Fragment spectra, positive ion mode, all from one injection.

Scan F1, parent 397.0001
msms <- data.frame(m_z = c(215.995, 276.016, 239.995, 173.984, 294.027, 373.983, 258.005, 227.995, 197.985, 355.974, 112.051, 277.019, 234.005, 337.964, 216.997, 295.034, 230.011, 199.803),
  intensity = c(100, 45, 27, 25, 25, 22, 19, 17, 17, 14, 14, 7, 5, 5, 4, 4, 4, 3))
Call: No annotation. It comes off at 3.2 min.

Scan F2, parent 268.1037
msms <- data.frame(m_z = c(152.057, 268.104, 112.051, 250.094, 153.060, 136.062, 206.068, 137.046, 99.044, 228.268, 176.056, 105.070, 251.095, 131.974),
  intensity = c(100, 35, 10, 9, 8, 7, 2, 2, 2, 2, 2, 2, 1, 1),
  ion = c("C5H6N5O+", "C10H14N5O4+ precursor", "C4H6N3O+", "C10H12N5O3+ (loss of H2O)", NA, "C5H6N5+", NA, NA, NA, NA, NA, NA, NA, NA))
Call: C10H14N5O4+; most likely C10H13N5O4 as [M+H]+. No structure assigned. Likely class: Purine nucleosides. Confidence 0.91. It comes off at 3.6 min.
Ranked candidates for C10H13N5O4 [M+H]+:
- 0.14 2'-Deoxyguanosine, N=c1nc(O)c2ncn(C3CC(O)C(CO)O3)c2[nH]1
- 0.86 something else

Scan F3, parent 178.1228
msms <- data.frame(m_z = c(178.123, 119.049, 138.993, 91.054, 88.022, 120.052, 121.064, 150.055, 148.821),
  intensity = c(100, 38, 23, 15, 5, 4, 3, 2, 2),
  ion = c("C11H16NO+ precursor", "C8H7O+ (loss of C3H9N)", NA, "C7H7+ (loss of C4H9NO)", NA, NA, "C8H9O+ (loss of C3H7N)", NA, NA))
Call: The ion is C11H16NO+. Confidence 0.94. It comes off at 4.8 min.

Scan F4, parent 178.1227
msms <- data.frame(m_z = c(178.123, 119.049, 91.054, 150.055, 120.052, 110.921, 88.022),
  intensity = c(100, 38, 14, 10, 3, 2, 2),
  ion = c("C11H16NO+ precursor", "C8H7O+ (loss of C3H9N)", "C7H7+ (loss of C4H9NO)", NA, NA, NA, NA))
Call: The ion is C11H16NO+. Confidence 1.00. It comes off at 5.3 min.
Ranked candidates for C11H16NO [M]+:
- 0.12 [(E)-2-(4-hydroxyphenyl)ethenyl]-trimethylazanium, C[N+](C)(C)C=Cc1ccc(O)cc1
- 0.10 trimethyl(phenacyl)azanium, C[N+](C)(C)CC(=O)c1ccccc1
- 0.06 trimethyl-(4-methylbenzoyl)azanium, Cc1ccc(C(=O)[N+](C)(C)C)cc1
- 0.05 (2-formylphenyl)methyl-trimethylazanium, C[N+](C)(C)Cc1ccccc1C=O
- 0.67 something else

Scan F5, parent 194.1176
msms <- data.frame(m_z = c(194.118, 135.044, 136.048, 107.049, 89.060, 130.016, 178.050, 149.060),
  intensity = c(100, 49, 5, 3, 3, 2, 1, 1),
  ion = c("C11H16NO2+ precursor", "C8H7O2+ (loss of C3H9N)", NA, "C7H7O+ (loss of C4H9NO)", NA, NA, NA, NA))
Call: The ion is C11H16NO2+. Confidence 0.99. It comes off at 5.5 min.

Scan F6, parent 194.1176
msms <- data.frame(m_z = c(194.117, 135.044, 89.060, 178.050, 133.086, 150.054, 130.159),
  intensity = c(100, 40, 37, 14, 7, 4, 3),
  ion = c("C11H16NO2+ precursor", "C8H7O2+ (loss of C3H9N)", NA, NA, NA, "C8H8NO2+ (loss of C3H8)", NA))
Call: C11H16NO2+; most likely C11H15NO2 as [M+H]+. No structure assigned. Confidence 0.93. It comes off at 5.2 min.

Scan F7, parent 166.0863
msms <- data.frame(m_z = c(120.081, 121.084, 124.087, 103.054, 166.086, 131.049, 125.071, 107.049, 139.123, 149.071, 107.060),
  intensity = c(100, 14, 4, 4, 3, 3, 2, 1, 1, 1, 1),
  ion = c("C8H10N+ phenylalanine immonium", NA, NA, NA, "C9H12NO2+ precursor", NA, NA, NA, NA, NA, NA))
Call: C9H11NO2, seen as [M+H]+; assigned to Phenylalanine, NC(Cc1ccccc1)C(=O)O. Likely class: Carboxylic acids and derivatives. Confidence 0.92. It comes off at 5.4 min.
Ranked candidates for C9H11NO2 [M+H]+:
- 0.92 Phenylalanine, NC(Cc1ccccc1)C(=O)O
- 0.08 something else

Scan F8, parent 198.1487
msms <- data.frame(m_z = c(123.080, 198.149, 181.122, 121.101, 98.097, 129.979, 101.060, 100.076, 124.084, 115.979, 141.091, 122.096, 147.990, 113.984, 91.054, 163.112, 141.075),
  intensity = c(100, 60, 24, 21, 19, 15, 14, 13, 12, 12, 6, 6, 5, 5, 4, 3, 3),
  ion = c("C8H11O+ (loss of C3H9NO)", "C11H20NO2+ precursor", "C11H17O2+ (loss of NH3)", "C9H13+ (loss of C2H7NO2)", "C6H12N+", NA, "C5H9O2+ (loss of C6H11N)", "C5H10NO+ (loss of C6H10O)", NA, NA, "C8H13O2+ (loss of C3H7N)", "C8H12N+ (loss of C3H8O2)", NA, NA, NA, NA, NA))
Call: The ion is C11H20NO2+. Confidence 1.00. It comes off at 3.5 min.

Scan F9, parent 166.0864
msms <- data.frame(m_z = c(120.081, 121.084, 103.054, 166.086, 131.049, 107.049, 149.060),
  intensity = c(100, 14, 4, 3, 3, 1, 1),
  ion = c("C8H10N+ (loss of CH2O2)", NA, "C8H7+ (loss of CH5NO2)", "C9H12NO2+ precursor", "C9H7O+ (loss of H2O + NH3)", "C7H7O+ (loss of C2H5NO)", "C9H9O2+ (loss of NH3)"))
Call: [M+H]+ of Phenylalanine (C9H11NO2); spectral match. NC(Cc1ccccc1)C(=O)O. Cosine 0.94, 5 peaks. It comes off at 4.2 min.

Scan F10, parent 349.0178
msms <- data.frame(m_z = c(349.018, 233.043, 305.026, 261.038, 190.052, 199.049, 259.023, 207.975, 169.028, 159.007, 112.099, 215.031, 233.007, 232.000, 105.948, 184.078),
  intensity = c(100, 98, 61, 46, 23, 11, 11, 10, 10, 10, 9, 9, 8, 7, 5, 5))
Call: Not annotated. It comes off at 6.3 min.

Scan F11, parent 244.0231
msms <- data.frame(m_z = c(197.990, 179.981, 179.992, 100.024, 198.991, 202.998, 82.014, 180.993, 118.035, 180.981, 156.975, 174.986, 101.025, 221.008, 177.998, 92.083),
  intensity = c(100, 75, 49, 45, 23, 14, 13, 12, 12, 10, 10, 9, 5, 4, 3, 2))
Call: Unknown. It comes off at 5.6 min.

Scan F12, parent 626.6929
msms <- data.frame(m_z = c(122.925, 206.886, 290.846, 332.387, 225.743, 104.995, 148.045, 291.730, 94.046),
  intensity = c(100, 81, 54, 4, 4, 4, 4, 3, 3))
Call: Unassigned. It comes off at 4.7 min.

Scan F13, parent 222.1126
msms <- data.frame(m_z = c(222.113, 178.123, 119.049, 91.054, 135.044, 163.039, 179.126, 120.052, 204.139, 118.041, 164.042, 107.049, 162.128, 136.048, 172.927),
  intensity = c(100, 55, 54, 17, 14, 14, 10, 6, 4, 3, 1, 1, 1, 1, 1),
  ion = c("C12H16NO3+ precursor", "C11H16NO+ (loss of CO2)", "C8H7O+", "C7H7+", "C8H7O2+ (loss of C4H9NO)", "C9H7O3+ (loss of C3H9N)", NA, NA, NA, NA, NA, NA, NA, NA, NA))
Call: The ion is C12H16NO3+. Confidence 1.00. It comes off at 5.3 min.

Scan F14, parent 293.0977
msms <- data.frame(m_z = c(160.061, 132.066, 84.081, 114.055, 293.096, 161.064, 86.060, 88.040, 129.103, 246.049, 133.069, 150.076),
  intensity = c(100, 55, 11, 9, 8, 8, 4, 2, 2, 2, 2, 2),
  ion = c("C6H10NO4+", "C5H10NO3+", NA, "C5H8NO2+", "C10H17N2O8+ precursor", NA, "C4H8NO+", "C3H6NO2+", NA, NA, NA, NA))
Call: Putatively EDTA (C10H16N2O8, [M+H]+): C(C(=O)O)N(CCN(CC(=O)O)CC(=O)O)CC(=O)O. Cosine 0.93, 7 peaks. It comes off at 6.0 min.

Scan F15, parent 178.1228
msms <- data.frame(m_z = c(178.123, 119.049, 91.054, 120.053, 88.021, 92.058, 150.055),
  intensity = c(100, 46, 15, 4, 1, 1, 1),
  ion = c("C11H16NO+ precursor", "C8H7O+ (loss of C3H9N)", "C7H7+ (loss of C4H9NO)", NA, NA, NA, NA))
Call: The ion is C11H16NO+. Confidence 1.00. It comes off at 6.0 min.

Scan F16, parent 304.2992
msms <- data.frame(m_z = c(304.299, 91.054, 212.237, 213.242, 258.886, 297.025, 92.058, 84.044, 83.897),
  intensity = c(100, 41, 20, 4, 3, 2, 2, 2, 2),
  ion = c("C21H38N+ precursor", "C7H7+", "C14H30N+ (loss of C7H8)", NA, NA, NA, NA, NA, NA))
Call: Benzododecinium, CCCCCCCCCCCC[N+](C)(C)Cc1ccccc1 or a close isomer (C21H38N, [M]+). Likely class: Benzene and substituted derivatives. Confidence 0.93. It comes off at 3.7 min.
Ranked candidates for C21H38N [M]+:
- 0.93 Benzododecinium, CCCCCCCCCCCC[N+](C)(C)Cc1ccccc1
- 0.07 something else

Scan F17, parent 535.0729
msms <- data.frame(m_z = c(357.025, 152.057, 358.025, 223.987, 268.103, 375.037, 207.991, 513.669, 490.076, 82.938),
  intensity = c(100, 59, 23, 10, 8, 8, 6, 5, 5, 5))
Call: No annotation. It comes off at 3.2 min.

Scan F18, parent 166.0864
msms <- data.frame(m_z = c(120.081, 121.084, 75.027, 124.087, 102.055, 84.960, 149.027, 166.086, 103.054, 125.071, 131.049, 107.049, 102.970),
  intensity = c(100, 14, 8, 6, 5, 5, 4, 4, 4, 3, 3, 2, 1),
  ion = c("C8H10N+ phenylalanine immonium", NA, NA, NA, "C4H8NO2+ (loss of C5H4)", NA, NA, "C9H12NO2+ precursor", NA, NA, NA, NA, NA))
Call: C9H11NO2, seen as [M+H]+; assigned to Phenylalanine, NC(Cc1ccccc1)C(=O)O. Likely class: Carboxylic acids and derivatives. Confidence 0.90. It comes off at 5.8 min.
Ranked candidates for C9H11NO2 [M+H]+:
- 0.90 Phenylalanine, NC(Cc1ccccc1)C(=O)O
- 0.10 something else

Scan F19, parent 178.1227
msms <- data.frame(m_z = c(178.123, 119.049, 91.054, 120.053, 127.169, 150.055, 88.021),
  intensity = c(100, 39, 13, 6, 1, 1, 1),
  ion = c("C11H16NO+ precursor", "C8H7O+ (loss of C3H9N)", "C7H7+ (loss of C4H9NO)", NA, NA, NA, NA))
Call: The ion is C11H16NO+. Confidence 1.00. It comes off at 6.2 min.

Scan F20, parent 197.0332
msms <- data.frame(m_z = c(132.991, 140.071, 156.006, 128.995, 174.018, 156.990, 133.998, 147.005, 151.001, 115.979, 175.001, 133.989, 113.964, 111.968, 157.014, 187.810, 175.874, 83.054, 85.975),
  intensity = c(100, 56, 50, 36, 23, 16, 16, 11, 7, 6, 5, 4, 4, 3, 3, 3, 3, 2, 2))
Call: No annotation. It comes off at 4.1 min.

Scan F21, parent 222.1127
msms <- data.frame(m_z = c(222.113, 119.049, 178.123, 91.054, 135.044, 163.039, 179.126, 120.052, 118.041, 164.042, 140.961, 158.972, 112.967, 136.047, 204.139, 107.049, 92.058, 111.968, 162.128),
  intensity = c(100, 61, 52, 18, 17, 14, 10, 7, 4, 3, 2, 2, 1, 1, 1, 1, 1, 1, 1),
  ion = c("C12H16NO3+ precursor", "C8H7O+", "C11H16NO+ (loss of CO2)", "C7H7+", "C8H7O2+ (loss of C4H9NO)", "C9H7O3+ (loss of C3H9N)", NA, NA, NA, NA, NA, NA, NA, NA, NA, NA, NA, NA, NA))
Call: The ion is C12H16NO3+. Confidence 1.00. It comes off at 5.8 min.

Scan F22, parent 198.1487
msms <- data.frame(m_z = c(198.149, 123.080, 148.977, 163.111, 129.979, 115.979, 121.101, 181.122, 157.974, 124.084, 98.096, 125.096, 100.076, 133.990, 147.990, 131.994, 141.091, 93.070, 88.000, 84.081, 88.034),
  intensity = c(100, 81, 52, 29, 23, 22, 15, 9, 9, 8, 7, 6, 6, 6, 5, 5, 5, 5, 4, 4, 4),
  ion = c("C11H20NO2+ precursor", "C8H11O+ (loss of C3H9NO)", NA, "C11H15O+ (loss of H2O + NH3)", NA, NA, "C9H13+ (loss of C2H7NO2)", "C11H17O2+ (loss of NH3)", NA, NA, "C6H12N+", "C8H13O+ (loss of C3H7NO)", "C5H10NO+ (loss of C6H10O)", NA, NA, NA, "C8H13O2+ (loss of C3H7N)", "C7H9+", NA, "C5H10N+", NA))
Call: The ion is C11H20NO2+. Confidence 0.97. It comes off at 3.8 min.

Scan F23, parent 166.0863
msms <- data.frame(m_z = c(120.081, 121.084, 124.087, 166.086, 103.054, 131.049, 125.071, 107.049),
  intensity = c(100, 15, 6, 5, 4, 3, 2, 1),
  ion = c("C8H10N+ phenylalanine immonium", NA, NA, "C9H12NO2+ precursor", NA, NA, NA, NA))
Call: C9H11NO2, seen as [M+H]+; assigned to Phenylalanine, NC(Cc1ccccc1)C(=O)O. Likely class: Carboxylic acids and derivatives. Confidence 0.92. It comes off at 5.2 min.
Ranked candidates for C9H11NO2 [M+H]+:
- 0.92 Phenylalanine, NC(Cc1ccccc1)C(=O)O
- 0.08 something else

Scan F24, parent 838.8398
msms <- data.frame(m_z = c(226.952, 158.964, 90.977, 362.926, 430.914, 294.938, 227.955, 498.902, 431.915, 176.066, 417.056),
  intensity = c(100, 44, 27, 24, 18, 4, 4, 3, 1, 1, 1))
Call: Unknown. It comes off at 4.5 min.

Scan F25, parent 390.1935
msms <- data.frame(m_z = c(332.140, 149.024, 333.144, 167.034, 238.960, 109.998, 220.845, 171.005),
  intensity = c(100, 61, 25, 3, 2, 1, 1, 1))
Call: No annotation. It comes off at 4.2 min.

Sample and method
Organism: Homo sapiens
MS platform: Q Exactive
Run details: treatment: tobramycin; material: sputum; clinical group: cystic fibrosis; extract: methanol, then water/methanol 4:1; aspergillus reads: absent; method: HILIC positive DDA Q Exactive
Data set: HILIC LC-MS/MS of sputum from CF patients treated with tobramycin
Tags: Cystic fibrosis, HILIC, Sputum
